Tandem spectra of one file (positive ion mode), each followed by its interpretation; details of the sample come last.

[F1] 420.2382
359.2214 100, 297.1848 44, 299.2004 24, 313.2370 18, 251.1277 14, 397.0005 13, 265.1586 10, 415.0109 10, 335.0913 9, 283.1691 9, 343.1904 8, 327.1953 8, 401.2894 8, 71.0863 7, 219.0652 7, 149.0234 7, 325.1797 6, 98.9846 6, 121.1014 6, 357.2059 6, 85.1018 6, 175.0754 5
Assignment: Ion C23H34NO6+, likely [M+NH4]+ of C23H30O6; structure open. It comes off at 2647 s.
Annotated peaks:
71.0863 C5H11+
85.1018 C6H13+
121.1014 C9H13+
149.0234 C8H5O3+
175.0754 C11H11O2+
219.0652 C12H11O4+
251.1277 C14H19O4+
283.1691 C19H23O2+
297.1848 C20H25O2+
299.2004 C20H27O2+
325.1797 C21H25O3+ loss of C2H9NO3
327.1953 C21H27O3+ loss of C2H7NO3
343.1904 C21H27O4+ loss of C2H7NO2
357.2059 C22H29O4+ loss of CH5NO2
359.2214 C22H31O4+ loss of CH3NO2

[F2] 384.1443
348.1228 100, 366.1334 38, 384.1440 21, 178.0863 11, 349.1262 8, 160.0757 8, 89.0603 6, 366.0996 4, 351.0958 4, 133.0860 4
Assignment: Ion C21H22NO6+, likely [M+H]+ of C21H21NO6; structure open. It comes off at 2647 s.
Annotated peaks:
160.0757 C10H10NO+
178.0863 C10H12NO2+
348.1228 C21H18NO4+ loss of 2 H2O
366.1334 C21H20NO5+ loss of H2O
384.1440 C21H22NO6+ (precursor)

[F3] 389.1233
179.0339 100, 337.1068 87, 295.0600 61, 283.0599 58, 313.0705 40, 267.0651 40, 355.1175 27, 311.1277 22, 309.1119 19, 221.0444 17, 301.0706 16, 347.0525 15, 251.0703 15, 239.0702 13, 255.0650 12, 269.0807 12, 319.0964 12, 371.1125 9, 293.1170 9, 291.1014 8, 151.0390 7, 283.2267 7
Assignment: Ion C20H21O8+, likely [M+H]+ of C20H20O8; structure open. It comes off at 2649 s.
Annotated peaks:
151.0390 C8H7O3+
179.0339 C9H7O4+
221.0444 C11H9O5+
239.0702 C15H11O3+
251.0703 C16H11O3+
255.0650 C15H11O4+
267.0651 C16H11O4+
269.0807 C16H13O4+
283.0599 C16H11O5+
291.1014 C19H15O3+ loss of CH6O5
293.1170 C19H17O3+ loss of CH4O5
295.0600 C17H11O5+ loss of C3H10O3
301.0706 C16H13O6+ loss of C4H8O2
309.1119 C19H17O4+ loss of CH4O4
311.1277 C19H19O4+ loss of CH2O4
313.0705 C17H13O6+ loss of C3H8O2
371.1125 C20H19O7+ loss of H2O

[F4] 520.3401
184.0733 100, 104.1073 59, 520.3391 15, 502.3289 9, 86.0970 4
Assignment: Fragments are those of a lysophosphatidylcholine. Mass fits LPC 18:2, C26H50NO7P, as [M+H]+. It comes off at 2654 s.
Annotated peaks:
104.1073 C5H14NO+
184.0733 C5H15NO4P+
502.3289 C26H49NO6P+ loss of H2O
520.3391 C26H51NO7P+ (precursor)

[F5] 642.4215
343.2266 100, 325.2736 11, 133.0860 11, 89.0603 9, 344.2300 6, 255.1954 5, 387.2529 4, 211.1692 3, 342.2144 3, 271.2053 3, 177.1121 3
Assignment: Ion C34H60NO10+, likely [M+NH4]+ of C34H56O10; structure open. It comes off at 2657 s.
Annotated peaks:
255.1954 C15H27O3+
325.2736 C20H37O3+
343.2266 C22H31O3+

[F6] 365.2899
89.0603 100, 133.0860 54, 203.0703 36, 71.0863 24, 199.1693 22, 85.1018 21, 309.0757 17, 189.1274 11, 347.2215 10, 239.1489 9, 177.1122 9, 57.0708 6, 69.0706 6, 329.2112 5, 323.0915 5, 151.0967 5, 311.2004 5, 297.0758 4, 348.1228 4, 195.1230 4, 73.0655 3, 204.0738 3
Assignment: The ion is C19H41O6+. Class: Organooxygen compounds. It comes off at 2658 s.
Annotated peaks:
57.0708 C4H9+
69.0706 C5H9+
71.0863 C5H11+
85.1018 C6H13+
89.0603 C4H9O2+
133.0860 C6H13O3+
151.0967 C6H15O4+
177.1122 C8H17O4+
189.1274 C13H17O+
199.1693 C12H23O2+
239.1489 C10H23O6+

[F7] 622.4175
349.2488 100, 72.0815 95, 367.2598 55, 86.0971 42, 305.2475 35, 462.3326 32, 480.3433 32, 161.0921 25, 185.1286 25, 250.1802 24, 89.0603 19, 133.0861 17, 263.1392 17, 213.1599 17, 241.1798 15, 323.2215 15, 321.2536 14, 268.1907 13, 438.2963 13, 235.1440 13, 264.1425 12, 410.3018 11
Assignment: Ion C32H56N5O7+, likely [M+H]+ of C32H55N5O7; structure open. It comes off at 2663 s.
Annotated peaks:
72.0815 C4H10N+
86.0971 C5H12N+
161.0921 C6H13N2O3+
185.1286 C9H17N2O2+
213.1599 C11H21N2O2+
235.1440 C13H19N2O2+
241.1798 C14H25O3+
250.1802 C15H24NO2+
263.1392 C14H19N2O3+
268.1907 C15H26NO3+
305.2475 C20H33O2+
321.2536 C19H33N2O2+
349.2488 C20H33N2O3+
367.2598 C20H35N2O4+
410.3018 C22H40N3O4+
438.2963 C23H40N3O5+
462.3326 C26H44N3O4+
480.3433 C26H46N3O5+

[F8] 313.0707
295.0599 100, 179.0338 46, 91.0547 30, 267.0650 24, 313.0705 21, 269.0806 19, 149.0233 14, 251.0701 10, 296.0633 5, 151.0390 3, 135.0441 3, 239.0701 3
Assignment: The ion is C17H13O6+. It comes off at 2677 s.
Annotated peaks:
91.0547 C7H7+
149.0233 C8H5O3+
179.0338 C9H7O4+
251.0701 C16H11O3+ loss of CH2O3
267.0650 C16H11O4+ loss of CH2O2
269.0806 C16H13O4+ loss of CO2
295.0599 C17H11O5+ loss of H2O
313.0705 C17H13O6+ (precursor)

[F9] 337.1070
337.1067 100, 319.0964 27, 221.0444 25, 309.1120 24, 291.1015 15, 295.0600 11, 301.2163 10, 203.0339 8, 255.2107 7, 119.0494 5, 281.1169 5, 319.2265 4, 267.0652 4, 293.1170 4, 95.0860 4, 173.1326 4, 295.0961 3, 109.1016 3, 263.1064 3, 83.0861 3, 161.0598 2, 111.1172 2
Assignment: The ion is C20H17O5+. It comes off at 2678 s.
Annotated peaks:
119.0494 C8H7O+
161.0598 C10H9O2+
203.0339 C11H7O4+
221.0444 C11H9O5+
263.1064 C18H15O2+ loss of C2H2O3
267.0652 C16H11O4+ loss of C4H6O
281.1169 C18H17O3+ loss of C2O2
291.1015 C19H15O3+ loss of CH2O2
293.1170 C19H17O3+ loss of CO2
295.0600 C17H11O5+ loss of C3H6
295.0961 C18H15O4+ loss of C2H2O
309.1120 C19H17O4+ loss of CO
319.0964 C20H15O4+ loss of H2O
337.1067 C20H17O5+ (precursor)

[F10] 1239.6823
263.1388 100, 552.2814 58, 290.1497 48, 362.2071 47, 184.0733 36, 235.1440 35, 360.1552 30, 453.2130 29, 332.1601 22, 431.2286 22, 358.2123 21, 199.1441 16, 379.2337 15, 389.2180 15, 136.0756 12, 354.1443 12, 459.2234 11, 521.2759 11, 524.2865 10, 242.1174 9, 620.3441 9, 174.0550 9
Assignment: No annotation. It comes off at 2686 s.

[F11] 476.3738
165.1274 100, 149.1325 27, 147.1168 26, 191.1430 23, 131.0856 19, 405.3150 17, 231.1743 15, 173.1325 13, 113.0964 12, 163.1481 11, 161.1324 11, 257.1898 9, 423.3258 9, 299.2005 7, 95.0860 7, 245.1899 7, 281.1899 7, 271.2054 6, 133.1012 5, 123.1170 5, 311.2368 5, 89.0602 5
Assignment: The ion is C29H50NO4+. It comes off at 2693 s.
Annotated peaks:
95.0860 C7H11+
113.0964 C7H13O+
123.1170 C9H15+
131.0856 C10H11+
133.1012 C10H13+
147.1168 C11H15+
149.1325 C11H17+
161.1324 C12H17+
163.1481 C12H19+
165.1274 C11H17O+
173.1325 C13H17+
191.1430 C13H19O+
231.1743 C16H23O+
245.1899 C17H25O+
257.1898 C18H25O+
271.2054 C19H27O+
405.3150 C29H41O+ loss of H9NO3
423.3258 C29H43O2+ loss of 2 H2O + NH3

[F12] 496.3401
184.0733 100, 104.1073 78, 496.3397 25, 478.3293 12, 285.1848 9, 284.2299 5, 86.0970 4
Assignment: [M+H]+ of LPC 16:0, C24H50NO7P (rule-based lipid annotation). The spectrum gives chain length, not branching or attachment site. It comes off at 2694 s.
Annotated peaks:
104.1073 C5H14NO+
184.0733 C5H15NO4P+
478.3293 C24H49NO6P+ loss of H2O
496.3397 C24H51NO7P+ (precursor)

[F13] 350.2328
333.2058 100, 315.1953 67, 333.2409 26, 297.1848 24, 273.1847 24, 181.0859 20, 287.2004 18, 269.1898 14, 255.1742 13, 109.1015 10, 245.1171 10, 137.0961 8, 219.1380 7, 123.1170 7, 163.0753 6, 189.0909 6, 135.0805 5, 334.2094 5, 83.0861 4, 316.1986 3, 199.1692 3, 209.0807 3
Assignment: Ion C20H32NO4+, likely [M+NH4]+ of C20H28O4; structure open. It comes off at 2695 s.
Annotated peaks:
109.1015 C8H13+
123.1170 C9H15+
135.0805 C9H11O+
137.0961 C9H13O+
163.0753 C10H11O2+
181.0859 C10H13O3+
189.0909 C12H13O2+
219.1380 C14H19O2+
255.1742 C18H23O+ loss of C2H9NO3
269.1898 C19H25O+ loss of CH7NO3
273.1847 C18H25O2+ loss of C2H7NO2
287.2004 C19H27O2+ loss of CH5NO2
297.1848 C20H25O2+ loss of 2 H2O + NH3
315.1953 C20H27O3+ loss of H2O + NH3
333.2058 C20H29O4+ loss of NH3

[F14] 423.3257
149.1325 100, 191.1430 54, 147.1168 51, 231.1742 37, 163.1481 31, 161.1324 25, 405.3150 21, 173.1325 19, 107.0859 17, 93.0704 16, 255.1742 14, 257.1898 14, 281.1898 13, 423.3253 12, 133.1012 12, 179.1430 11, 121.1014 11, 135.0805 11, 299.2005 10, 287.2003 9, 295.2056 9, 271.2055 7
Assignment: The ion is C29H43O2+. It comes off at 2699 s.
Annotated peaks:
93.0704 C7H9+
107.0859 C8H11+
121.1014 C9H13+
133.1012 C10H13+
135.0805 C9H11O+
147.1168 C11H15+
149.1325 C11H17+
161.1324 C12H17+
163.1481 C12H19+
173.1325 C13H17+
179.1430 C12H19O+
191.1430 C13H19O+
231.1742 C16H23O+
255.1742 C18H23O+
257.1898 C18H25O+
271.2055 C19H27O+
281.1898 C20H25O+
287.2003 C19H27O2+
295.2056 C21H27O+
299.2005 C20H27O2+
405.3150 C29H41O+ loss of H2O
423.3253 C29H43O2+ (precursor)

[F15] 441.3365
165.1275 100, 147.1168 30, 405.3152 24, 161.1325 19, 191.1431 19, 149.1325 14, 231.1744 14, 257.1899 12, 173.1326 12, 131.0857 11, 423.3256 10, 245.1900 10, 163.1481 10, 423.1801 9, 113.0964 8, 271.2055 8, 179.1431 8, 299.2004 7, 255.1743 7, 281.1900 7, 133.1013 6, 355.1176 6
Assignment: The ion is C29H45O3+. It comes off at 2700 s.
Annotated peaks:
113.0964 C7H13O+
131.0857 C10H11+
133.1013 C10H13+
147.1168 C11H15+
149.1325 C11H17+
161.1325 C12H17+
163.1481 C12H19+
165.1275 C11H17O+
173.1326 C13H17+
179.1431 C12H19O+
191.1431 C13H19O+
231.1744 C16H23O+
245.1900 C17H25O+
255.1743 C18H23O+
257.1899 C18H25O+
271.2055 C19H27O+
281.1900 C20H25O+
299.2004 C20H27O2+
405.3152 C29H41O+ loss of 2 H2O
423.3256 C29H43O2+ loss of H2O

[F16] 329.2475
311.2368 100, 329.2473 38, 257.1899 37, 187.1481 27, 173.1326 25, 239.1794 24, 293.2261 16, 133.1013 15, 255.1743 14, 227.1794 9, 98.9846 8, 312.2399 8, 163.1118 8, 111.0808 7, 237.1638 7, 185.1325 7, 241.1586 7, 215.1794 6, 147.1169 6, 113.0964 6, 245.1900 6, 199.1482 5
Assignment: The ion is C22H33O2+. It comes off at 2702 s.
Annotated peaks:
111.0808 C7H11O+
113.0964 C7H13O+
133.1013 C10H13+
147.1169 C11H15+
163.1118 C11H15O+
173.1326 C13H17+
185.1325 C14H17+
187.1481 C14H19+
199.1482 C15H19+
215.1794 C16H23+
227.1794 C17H23+
239.1794 C18H23+ loss of C4H10O2
241.1586 C17H21O+ loss of C5H12O
245.1900 C17H25O+ loss of C5H8O
255.1743 C18H23O+ loss of C4H10O
257.1899 C18H25O+ loss of C4H8O
293.2261 C22H29+ loss of 2 H2O
311.2368 C22H31O+ loss of H2O
329.2473 C22H33O2+ (precursor)

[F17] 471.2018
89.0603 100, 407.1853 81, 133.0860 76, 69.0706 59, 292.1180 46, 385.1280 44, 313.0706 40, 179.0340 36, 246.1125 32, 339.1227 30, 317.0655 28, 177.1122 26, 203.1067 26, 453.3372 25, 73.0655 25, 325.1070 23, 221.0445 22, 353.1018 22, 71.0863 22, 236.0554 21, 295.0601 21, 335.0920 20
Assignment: Ion C26H31O8+, likely [M+H]+ of C26H30O8; structure open. It comes off at 2712 s.
Annotated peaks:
69.0706 C5H9+
71.0863 C5H11+
73.0655 C4H9O+
89.0603 C4H9O2+
133.0860 C6H13O3+
177.1122 C8H17O4+
179.0340 C9H7O4+
203.1067 C13H15O2+
221.0445 C11H9O5+
295.0601 C17H11O5+
313.0706 C17H13O6+
317.0655 C16H13O7+
325.1070 C19H17O5+
339.1227 C20H19O5+
353.1018 C20H17O6+
385.1280 C21H21O7+ loss of C5H10O
407.1853 C25H27O5+ loss of CH2O2 + H2O

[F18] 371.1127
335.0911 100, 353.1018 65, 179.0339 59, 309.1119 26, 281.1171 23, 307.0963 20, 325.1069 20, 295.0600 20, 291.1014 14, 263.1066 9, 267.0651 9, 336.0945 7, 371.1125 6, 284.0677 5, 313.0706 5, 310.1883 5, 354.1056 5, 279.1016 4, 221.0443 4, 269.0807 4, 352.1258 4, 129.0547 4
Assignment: Ion C20H19O7+, likely [M+H]+ of C20H18O7; structure open. It comes off at 2720 s.
Annotated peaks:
179.0339 C9H7O4+
221.0443 C11H9O5+
263.1066 C18H15O2+
267.0651 C16H11O4+
269.0807 C16H13O4+
279.1016 C18H15O3+ loss of C2H4O4
281.1171 C18H17O3+ loss of C2H2O4
291.1014 C19H15O3+ loss of CH4O4
295.0600 C17H11O5+ loss of C3H8O2
307.0963 C19H15O4+ loss of CH2O2 + H2O
309.1119 C19H17O4+ loss of CH2O3
313.0706 C17H13O6+ loss of C3H6O
325.1069 C19H17O5+ loss of CH2O2
335.0911 C20H15O5+ loss of 2 H2O
353.1018 C20H17O6+ loss of H2O
371.1125 C20H19O7+ (precursor)

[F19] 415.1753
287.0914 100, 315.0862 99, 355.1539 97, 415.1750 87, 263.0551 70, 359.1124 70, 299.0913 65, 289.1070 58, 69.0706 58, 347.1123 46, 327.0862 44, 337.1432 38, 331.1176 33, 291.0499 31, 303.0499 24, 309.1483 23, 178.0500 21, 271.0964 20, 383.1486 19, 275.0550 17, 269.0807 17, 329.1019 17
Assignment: The ion is C23H27O7+. It comes off at 2721 s.
Annotated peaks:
69.0706 C5H9+
263.0551 C13H11O6+
269.0807 C16H13O4+
271.0964 C16H15O4+
275.0550 C14H11O6+
287.0914 C16H15O5+
289.1070 C16H17O5+
291.0499 C14H11O7+
299.0913 C17H15O5+
303.0499 C15H11O7+
309.1483 C20H21O3+
315.0862 C17H15O6+
327.0862 C18H15O6+ loss of C5H12O
329.1019 C18H17O6+ loss of C5H10O
331.1176 C18H19O6+ loss of C5H8O
337.1432 C21H21O4+ loss of C2H6O3
347.1123 C18H19O7+ loss of C5H8
355.1539 C21H23O5+ loss of C2H4O2
359.1124 C19H19O7+ loss of C4H8
383.1486 C22H23O6+ loss of CH4O
415.1750 C23H27O7+ (precursor)

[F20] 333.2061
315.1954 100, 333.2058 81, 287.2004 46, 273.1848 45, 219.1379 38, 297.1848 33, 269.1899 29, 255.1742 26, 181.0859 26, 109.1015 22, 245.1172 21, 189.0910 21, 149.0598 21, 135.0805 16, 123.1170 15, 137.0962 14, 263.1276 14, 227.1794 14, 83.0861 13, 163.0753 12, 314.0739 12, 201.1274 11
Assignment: The ion is C20H29O4+. It comes off at 2724 s.
Annotated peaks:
83.0861 C6H11+
109.1015 C8H13+
123.1170 C9H15+
135.0805 C9H11O+
137.0962 C9H13O+
149.0598 C9H9O2+
163.0753 C10H11O2+
181.0859 C10H13O3+
189.0910 C12H13O2+
201.1274 C14H17O+
219.1379 C14H19O2+
227.1794 C17H23+
245.1172 C15H17O3+ loss of C5H12O
255.1742 C18H23O+ loss of C2H6O3
263.1276 C15H19O4+ loss of C5H10
269.1899 C19H25O+ loss of CH2O2 + H2O
273.1848 C18H25O2+ loss of C2H4O2
287.2004 C19H27O2+ loss of CH2O2
297.1848 C20H25O2+ loss of 2 H2O
315.1954 C20H27O3+ loss of H2O
333.2058 C20H29O4+ (precursor)

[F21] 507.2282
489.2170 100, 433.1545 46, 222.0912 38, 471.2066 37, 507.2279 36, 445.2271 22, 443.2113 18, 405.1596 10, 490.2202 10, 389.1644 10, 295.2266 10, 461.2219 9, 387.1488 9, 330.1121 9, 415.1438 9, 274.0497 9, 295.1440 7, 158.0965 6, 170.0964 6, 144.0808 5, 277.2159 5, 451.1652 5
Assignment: Ion C32H31N2O4+, likely [M+H]+ of C32H30N2O4; structure open. It comes off at 2725 s.
Annotated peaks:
144.0808 C10H10N+
158.0965 C11H12N+
170.0964 C12H12N+
222.0912 C15H12NO+
295.1440 C18H19N2O2+
330.1121 C21H16NO3+
387.1488 C27H19N2O+
389.1644 C27H21N2O+
405.1596 C27H21N2O2+
433.1545 C28H21N2O3+ loss of C4H10O
443.2113 C31H27N2O+ loss of CH2O2 + H2O
445.2271 C31H29N2O+ loss of CH2O3
451.1652 C28H23N2O4+ loss of C4H8
461.2219 C31H29N2O2+ loss of CH2O2
471.2066 C32H27N2O2+ loss of 2 H2O
489.2170 C32H29N2O3+ loss of H2O
507.2279 C32H31N2O4+ (precursor)

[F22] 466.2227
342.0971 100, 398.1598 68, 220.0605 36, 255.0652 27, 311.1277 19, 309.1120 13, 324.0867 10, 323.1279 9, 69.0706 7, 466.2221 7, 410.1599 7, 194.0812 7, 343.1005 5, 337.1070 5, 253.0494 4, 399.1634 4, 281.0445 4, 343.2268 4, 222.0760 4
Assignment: Ion C27H32NO6+, likely [M+H]+ of C27H31NO6; structure open. It comes off at 2727 s.
Annotated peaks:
69.0706 C5H9+
194.0812 C10H12NO3+
220.0605 C11H10NO4+
253.0494 C15H9O4+
255.0652 C15H11O4+
281.0445 C16H9O5+
309.1120 C19H17O4+
311.1277 C19H19O4+
323.1279 C20H19O4+
324.0867 C18H14NO5+
337.1070 C20H17O5+
342.0971 C18H16NO6+
398.1598 C22H24NO6+ loss of C5H8
410.1599 C23H24NO6+ loss of C4H8
466.2221 C27H32NO6+ (precursor)

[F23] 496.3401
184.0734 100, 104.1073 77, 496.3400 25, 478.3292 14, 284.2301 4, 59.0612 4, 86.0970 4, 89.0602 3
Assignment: Level 3: LPC 16:0 | C24H50NO7P | [M+H]+. Branching and the place of the chain on the backbone are not determined. It comes off at 2727 s.
Annotated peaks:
104.1073 C5H14NO+
184.0734 C5H15NO4P+
478.3292 C24H49NO6P+ loss of H2O
496.3400 C24H51NO7P+ (precursor)

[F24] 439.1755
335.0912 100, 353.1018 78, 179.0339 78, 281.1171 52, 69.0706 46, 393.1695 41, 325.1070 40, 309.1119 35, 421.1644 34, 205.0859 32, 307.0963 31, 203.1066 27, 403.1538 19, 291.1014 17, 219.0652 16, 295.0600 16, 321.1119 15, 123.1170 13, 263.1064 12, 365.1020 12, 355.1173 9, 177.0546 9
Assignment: The ion is C25H27O7+. It comes off at 2731 s.
Annotated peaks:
69.0706 C5H9+
123.1170 C9H15+
177.0546 C10H9O3+
179.0339 C9H7O4+
203.1066 C13H15O2+
205.0859 C12H13O3+
219.0652 C12H11O4+
263.1064 C18H15O2+
281.1171 C18H17O3+
291.1014 C19H15O3+
295.0600 C17H11O5+
307.0963 C19H15O4+
309.1119 C19H17O4+
321.1119 C20H17O4+
325.1070 C19H17O5+
335.0912 C20H15O5+
353.1018 C20H17O6+ loss of C5H10O
355.1173 C20H19O6+ loss of C5H8O
365.1020 C21H17O6+ loss of C4H10O
393.1695 C24H25O5+ loss of CH2O2
403.1538 C25H23O5+ loss of 2 H2O
421.1644 C25H25O6+ loss of H2O

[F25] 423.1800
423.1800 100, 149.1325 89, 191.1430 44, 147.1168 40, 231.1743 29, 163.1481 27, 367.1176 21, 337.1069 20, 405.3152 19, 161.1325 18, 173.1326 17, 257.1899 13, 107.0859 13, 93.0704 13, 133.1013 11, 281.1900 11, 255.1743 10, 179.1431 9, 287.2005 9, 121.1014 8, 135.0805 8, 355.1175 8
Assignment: Tentative composition C25H27O6+. It comes off at 2732 s.
Annotated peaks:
93.0704 C7H9+
107.0859 C8H11+
121.1014 C9H13+
133.1013 C10H13+
135.0805 C9H11O+
147.1168 C11H15+
149.1325 C11H17+
161.1325 C12H17+
163.1481 C12H19+
173.1326 C13H17+
179.1431 C12H19O+
191.1430 C13H19O+
255.1743 C18H23O+
337.1069 C20H17O5+ loss of C5H10O
355.1175 C20H19O6+ loss of C5H8
367.1176 C21H19O6+ loss of C4H8
423.1800 C25H27O6+ (precursor)

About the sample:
Species: Aspergillus nidulans
Mass spectrometer: Q Exactive
Preparation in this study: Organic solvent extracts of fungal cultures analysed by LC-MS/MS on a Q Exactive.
Extract: organic solvent extract
Genotype: wild type
Strain: FGSC A4
Data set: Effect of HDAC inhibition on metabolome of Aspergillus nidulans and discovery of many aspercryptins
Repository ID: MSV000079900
